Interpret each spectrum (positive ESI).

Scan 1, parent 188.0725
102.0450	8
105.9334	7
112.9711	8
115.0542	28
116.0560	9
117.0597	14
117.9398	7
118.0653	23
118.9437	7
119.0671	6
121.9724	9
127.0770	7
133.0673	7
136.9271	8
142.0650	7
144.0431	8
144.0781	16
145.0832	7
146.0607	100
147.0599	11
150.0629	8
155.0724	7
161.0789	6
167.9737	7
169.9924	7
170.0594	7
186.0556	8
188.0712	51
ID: The ion is C11H10NO2+. It comes off at 58 s.
Assigned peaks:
- 115.0542 = C9H7+ (loss of C2H3NO2)
- 118.0653 = C8H8N+ (loss of C3H2O2)
- 142.0650 = C10H8N+ (loss of CH2O2)
- 144.0431 = C9H6NO+ (loss of C2H4O)
- 144.0781 = C10H10N+ (loss of CO2)
- 146.0607 = C9H8NO+ (loss of C2H2O)
- 170.0594 = C11H8NO+ (loss of H2O)
- 188.0712 = C11H10NO2+ (precursor)

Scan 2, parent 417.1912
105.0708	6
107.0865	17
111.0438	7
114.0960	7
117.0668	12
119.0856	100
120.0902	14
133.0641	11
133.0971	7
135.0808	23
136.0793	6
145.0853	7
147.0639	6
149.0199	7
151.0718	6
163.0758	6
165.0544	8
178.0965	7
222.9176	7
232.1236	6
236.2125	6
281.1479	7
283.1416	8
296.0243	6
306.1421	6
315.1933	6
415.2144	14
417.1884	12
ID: The ion is C23H29O7+. It comes off at 316 s.
Assigned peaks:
- 105.0708 = C8H9+
- 107.0865 = C8H11+
- 111.0438 = C6H7O2+
- 119.0856 = C9H11+
- 133.0641 = C9H9O+
- 135.0808 = C9H11O+
- 145.0853 = C7H13O3+
- 147.0639 = C6H11O4+
- 163.0758 = C10H11O2+
- 165.0544 = C9H9O3+
- 315.1933 = C20H27O3+ (loss of C3H2O4)
- 417.1884 = C23H29O7+ (precursor)

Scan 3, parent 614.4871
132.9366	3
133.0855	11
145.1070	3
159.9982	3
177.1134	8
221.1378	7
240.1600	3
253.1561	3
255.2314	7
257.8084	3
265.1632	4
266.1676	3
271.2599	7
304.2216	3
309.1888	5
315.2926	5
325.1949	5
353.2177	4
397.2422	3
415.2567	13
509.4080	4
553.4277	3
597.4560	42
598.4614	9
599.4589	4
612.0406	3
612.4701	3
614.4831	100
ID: Ion C31H68NO10+, likely [M+NH4]+ of C31H64O10; structure open. Likely class: Organooxygen compounds. It comes off at 402 s.
Candidates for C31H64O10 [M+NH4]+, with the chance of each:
- CCCCCCCCCCCCCOCCOCCOCCOCCOCCOCCOCCOCCOCCO (30%)
- CC(C)CCCCCCCCCCOCCOCCOCCOCCOCCOCCOCCOCCOCCO (7%)
- CCCCCCCCCCC(C)COCCOCCOCCOCCOCCOCCOCCOCCOCCO (6%)
- not listed (57%)
Assigned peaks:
- 133.0855 = C6H13O3+
- 221.1378 = C10H21O5+
- 240.1600 = C13H22NO3+
- 253.1561 = C18H21O+
- 255.2314 = C16H31O2+
- 265.1632 = C12H25O6+
- 271.2599 = C17H35O2+
- 309.1888 = C14H29O7+
- 509.4080 = C27H57O8+ (loss of C4H11NO2)
- 553.4277 = C29H61O9+ (loss of C2H7NO)
- 597.4560 = C31H65O10+ (loss of NH3)
- 614.4831 = C31H68NO10+ (precursor)

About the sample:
Sample origin: Homo sapiens
Acquired on: maXis
Study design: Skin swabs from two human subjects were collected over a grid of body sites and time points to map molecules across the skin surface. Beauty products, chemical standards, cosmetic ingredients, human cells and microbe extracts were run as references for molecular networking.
Run details: material: skin swab
Title: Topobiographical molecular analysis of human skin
